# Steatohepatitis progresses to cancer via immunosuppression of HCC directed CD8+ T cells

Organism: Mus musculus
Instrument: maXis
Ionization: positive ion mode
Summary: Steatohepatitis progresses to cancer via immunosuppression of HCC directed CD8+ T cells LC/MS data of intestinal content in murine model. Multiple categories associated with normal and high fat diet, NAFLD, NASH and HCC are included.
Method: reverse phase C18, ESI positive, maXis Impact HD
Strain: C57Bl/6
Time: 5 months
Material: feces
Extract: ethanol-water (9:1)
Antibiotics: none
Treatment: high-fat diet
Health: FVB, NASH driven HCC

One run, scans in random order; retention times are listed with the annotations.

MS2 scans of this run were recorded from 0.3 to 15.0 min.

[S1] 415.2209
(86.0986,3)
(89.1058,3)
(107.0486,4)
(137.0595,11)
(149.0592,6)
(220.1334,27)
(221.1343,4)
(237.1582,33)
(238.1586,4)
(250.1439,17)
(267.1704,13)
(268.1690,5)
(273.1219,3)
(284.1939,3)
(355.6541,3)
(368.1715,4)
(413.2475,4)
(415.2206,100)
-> C23H31N2O5+; most likely C23H30N2O5 as [M+H]+. No structure assigned. Likely class: Phenols. RT = 3.3 min.
Possible structures for C23H30N2O5 [M+H]+ (probability): COc1cc(CCC(=O)NCCCCNC(=O)CCc2ccc(O)cc2)ccc1O (in silico) 19% | something else 81%
Fragment ions: 89.1058 C4H13N2+ | 107.0486 C7H7O+ | 137.0595 C8H9O2+ | 149.0592 C9H9O2+ | 220.1334 C13H18NO2+ | 237.1582 C13H21N2O2+ | 250.1439 C14H20NO3+ | 268.1690 C18H22NO+ | 273.1219 C15H17N2O3+ | 415.2206 C23H31N2O5+ (precursor)

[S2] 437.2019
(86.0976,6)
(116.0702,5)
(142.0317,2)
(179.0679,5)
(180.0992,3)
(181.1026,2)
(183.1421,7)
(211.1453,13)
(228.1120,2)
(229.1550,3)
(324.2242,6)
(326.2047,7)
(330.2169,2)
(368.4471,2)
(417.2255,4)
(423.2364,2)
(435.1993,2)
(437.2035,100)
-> C23H30N2NaO5+; most likely C23H30N2O5 as [M+Na]+. No structure assigned. Likely class: Phenols. Another ion of the same compound would help confirm this. RT = 3.3 min.
Fragment ions: 86.0976 C5H12N+ | 116.0702 C5H10NO2+ | 330.2169 C22H29NNa+ | 437.2035 C23H30N2NaO5+ (precursor)

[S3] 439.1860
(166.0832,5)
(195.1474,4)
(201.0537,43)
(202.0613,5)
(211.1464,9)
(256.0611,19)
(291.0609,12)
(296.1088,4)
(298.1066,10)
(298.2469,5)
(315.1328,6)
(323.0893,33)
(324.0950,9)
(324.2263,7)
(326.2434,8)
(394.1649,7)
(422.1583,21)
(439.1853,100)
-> Ion formula C24H27N2O6+; adduct and structure open. RT = 2.8 min.
Fragment ions: 195.1474 C11H19N2O+ | 201.0537 C12H9O3+ | 211.1464 C16H19+ | 256.0611 C14H10NO4+ | 298.1066 C17H16NO4+ | 315.1328 C17H19N2O4+ | 323.0893 C19H15O5+ | 394.1649 C23H24NO5+ | 422.1583 C24H24NO6+ | 439.1853 C24H27N2O6+ (precursor)

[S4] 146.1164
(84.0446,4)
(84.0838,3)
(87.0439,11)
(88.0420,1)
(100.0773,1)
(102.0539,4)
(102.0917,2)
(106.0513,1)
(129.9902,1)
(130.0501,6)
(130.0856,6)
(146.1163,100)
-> Ion formula C7H16NO2+; adduct and structure open. RT = 0.3 min.
Fragment ions: 84.0446 C4H6NO+ | 87.0439 C4H7O2+ | 102.0539 C4H8NO2+ | 102.0917 C5H12NO+ | 130.0856 C6H12NO2+ | 146.1163 C7H16NO2+ (precursor)

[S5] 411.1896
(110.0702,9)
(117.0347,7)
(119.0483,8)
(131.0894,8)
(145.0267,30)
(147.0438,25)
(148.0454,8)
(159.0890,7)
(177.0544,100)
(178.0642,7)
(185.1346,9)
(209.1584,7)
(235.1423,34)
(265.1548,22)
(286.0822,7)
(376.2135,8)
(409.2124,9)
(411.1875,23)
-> C23H27N2O5+; most likely C23H26N2O5 as [M+H]+. No structure assigned. Likely class: Cinnamic acids and derivatives. RT = 3.8 min.
Possible structures for C23H26N2O5 [M+H]+ (probability): COc1cc(C=CC(=O)NCCCCNC(=O)C=Cc2ccc(O)cc2)ccc1O 38% | COc1ccc(C=CC(=O)NCCCCNC(=O)C=Cc2cccc(O)c2)cc1O 8% | Coumaroyl feruloylputrescine, COc1cc(C=CC(=O)N(CCCCN)C(=O)C=Cc2ccc(O)cc2)ccc1O 5% | something else 49%
Fragment ions: 117.0347 C8H5O+ | 119.0483 C8H7O+ | 145.0267 C9H5O2+ | 147.0438 C9H7O2+ | 177.0544 C10H9O3+ | 178.0642 C13H8N+ | 235.1423 C13H19N2O2+ | 411.1875 C23H27N2O5+ (precursor)

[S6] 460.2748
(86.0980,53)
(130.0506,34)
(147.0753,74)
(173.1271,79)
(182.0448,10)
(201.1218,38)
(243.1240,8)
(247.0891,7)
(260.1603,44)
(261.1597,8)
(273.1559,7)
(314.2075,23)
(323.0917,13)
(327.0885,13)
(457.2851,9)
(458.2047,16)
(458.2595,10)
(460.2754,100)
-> C20H38N5O7+; most likely C20H37N5O7 as [M+H]+. No structure assigned. RT = 2.3 min.
Fragment ions: 130.0506 C5H8NO3+ | 147.0753 C5H11N2O3+ | 173.1271 C8H17N2O2+ | 201.1218 C9H17N2O3+ | 247.0891 C9H15N2O6+ | 260.1603 C11H22N3O4+ | 273.1559 C11H21N4O4+ | 314.2075 C15H28N3O4+ | 460.2754 C20H38N5O7+ (precursor)

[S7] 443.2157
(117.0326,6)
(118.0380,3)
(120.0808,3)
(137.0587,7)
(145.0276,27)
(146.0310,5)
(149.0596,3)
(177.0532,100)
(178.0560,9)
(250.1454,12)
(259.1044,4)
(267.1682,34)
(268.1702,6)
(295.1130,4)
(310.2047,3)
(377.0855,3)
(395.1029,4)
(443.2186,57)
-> Ion formula C24H31N2O6+; adduct and structure open. Likely class: Cinnamic acids and derivatives. RT = 3.6 min.
Fragment ions: 117.0326 C8H5O+ | 137.0587 C8H9O2+ | 145.0276 C9H5O2+ | 177.0532 C10H9O3+ | 267.1682 C14H23N2O3+

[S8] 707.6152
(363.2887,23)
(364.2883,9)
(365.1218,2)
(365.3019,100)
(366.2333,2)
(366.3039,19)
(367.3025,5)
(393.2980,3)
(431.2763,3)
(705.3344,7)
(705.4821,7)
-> Ion formula C42H84NaO6+; adduct and structure open. Likely class: Fatty Acyls. RT = 10.3 min

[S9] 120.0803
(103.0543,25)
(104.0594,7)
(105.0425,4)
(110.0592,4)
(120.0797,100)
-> Ion formula C8H10N+; adduct and structure open. RT = 0.5 min.
Fragment ions: 103.0543 C8H7+ | 120.0797 C8H10N+ (precursor)

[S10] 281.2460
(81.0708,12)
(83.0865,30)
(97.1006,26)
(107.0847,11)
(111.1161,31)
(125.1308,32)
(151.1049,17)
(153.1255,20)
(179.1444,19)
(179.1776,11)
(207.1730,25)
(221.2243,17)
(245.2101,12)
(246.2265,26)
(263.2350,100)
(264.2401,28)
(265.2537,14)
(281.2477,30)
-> [M+H]+ of FA 18:2, C18H32O2. RT = 9.8 min.
Fragment ions: 81.0708 C6H9+ | 83.0865 C6H11+ | 97.1006 C7H13+ | 107.0847 C8H11+ | 111.1161 C8H15+ | 125.1308 C9H17+ | 153.1255 C10H17O+ | 179.1776 C13H23+ | 207.1730 C14H23O+ | 221.2243 C16H29+ | 263.2350 C18H31O+ | 281.2477 C18H33O2+ (precursor)
